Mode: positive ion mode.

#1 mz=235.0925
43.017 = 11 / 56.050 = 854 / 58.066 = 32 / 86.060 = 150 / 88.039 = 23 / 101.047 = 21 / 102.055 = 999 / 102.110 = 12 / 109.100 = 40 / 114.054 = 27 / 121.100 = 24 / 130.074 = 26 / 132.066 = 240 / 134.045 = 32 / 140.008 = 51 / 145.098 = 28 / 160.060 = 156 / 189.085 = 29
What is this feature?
Ion C8H15N2O6+, likely [M+H]+ of C8H14N2O6; structure open. Likely class: Carboxylic acids and derivatives. Estimated probability 0.97. Retention 63.4 min.
Fragment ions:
160.060: C6H10NO4+ loss of C2H5NO2
132.066: C5H10NO3+
102.055: C4H8NO2+
86.060: C4H8NO+
56.050: C3H6N+
Chance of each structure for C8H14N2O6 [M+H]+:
Ethylenediaminetriacetic acid, O=C(O)CNCCN(CC(=O)O)CC(=O)O: 0.54
not listed: 0.46

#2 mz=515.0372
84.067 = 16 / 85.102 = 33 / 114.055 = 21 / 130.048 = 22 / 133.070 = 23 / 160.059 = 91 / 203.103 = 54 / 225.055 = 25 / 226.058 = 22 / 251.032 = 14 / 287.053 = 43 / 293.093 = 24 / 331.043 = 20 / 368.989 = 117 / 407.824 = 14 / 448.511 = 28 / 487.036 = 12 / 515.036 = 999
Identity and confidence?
Unassigned. Retention 63.6 min.

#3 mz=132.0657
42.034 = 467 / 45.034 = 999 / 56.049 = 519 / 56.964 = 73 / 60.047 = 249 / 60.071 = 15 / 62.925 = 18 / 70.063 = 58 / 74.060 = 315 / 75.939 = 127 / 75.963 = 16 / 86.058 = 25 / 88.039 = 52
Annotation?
Ion C5H10NO3+, likely [M+H]+ of C5H9NO3; structure open. Estimated probability 0.90. Retention 63.7 min.
Fragment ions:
88.039: C3H6NO2+ loss of C2H4O
74.060: C3H8NO+ loss of C2H2O2
56.049: C3H6N+ loss of C2H4O3
45.034: C2H5O+ loss of C3H5NO2
42.034: C2H4N+ loss of C3H6O3
Chance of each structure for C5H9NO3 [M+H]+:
3-(2-hydroxyethyl)-1,3-oxazolidin-5-one, O=C1CN(CCO)CO1: 0.06
2-(1,3-oxazolidin-3-yl)acetic acid, O=C(O)CN1CCOC1: 0.06
not listed: 0.88

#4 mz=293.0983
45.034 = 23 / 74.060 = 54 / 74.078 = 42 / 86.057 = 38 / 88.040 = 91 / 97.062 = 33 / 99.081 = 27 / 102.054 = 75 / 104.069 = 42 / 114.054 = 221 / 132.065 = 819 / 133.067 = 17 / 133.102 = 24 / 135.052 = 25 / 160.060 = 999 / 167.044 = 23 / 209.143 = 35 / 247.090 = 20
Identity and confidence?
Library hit: EDTA; C10H16N2O8; [M+H]+; O=C(O)CN(CCN(CC(=O)O)CC(=O)O)CC(=O)O. (Organic acids and derivatives / Carboxylic acids and derivatives). Retention 63.7 min.
Fragment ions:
160.060: C6H10NO4+ (*CCN(CC(=O)O)CC(=O)O)
132.065: C5H10NO3+
114.054: C5H8NO2+
102.054: C4H8NO2+
88.040: C3H6NO2+
74.060: C3H8NO+

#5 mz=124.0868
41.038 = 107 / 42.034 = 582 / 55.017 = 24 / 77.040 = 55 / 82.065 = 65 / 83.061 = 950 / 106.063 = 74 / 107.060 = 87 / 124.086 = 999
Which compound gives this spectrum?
Ion formula C6H10N3+; adduct and structure open. Estimated probability 1.00. Retention 63.8 min.
Fragment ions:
124.086: C6H10N3+ (precursor)
107.060: C6H7N2+ loss of NH3
83.061: C4H7N2+ loss of C2H3N
82.065: C5H8N+ loss of CH2N2
42.034: C2H4N+ loss of C4H6N2
41.038: C3H5+ loss of C3H5N3

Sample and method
Species: Homo sapiens
MS platform: 6545 Q-TOF LC/MS
Dose: 10 uL injection
Project: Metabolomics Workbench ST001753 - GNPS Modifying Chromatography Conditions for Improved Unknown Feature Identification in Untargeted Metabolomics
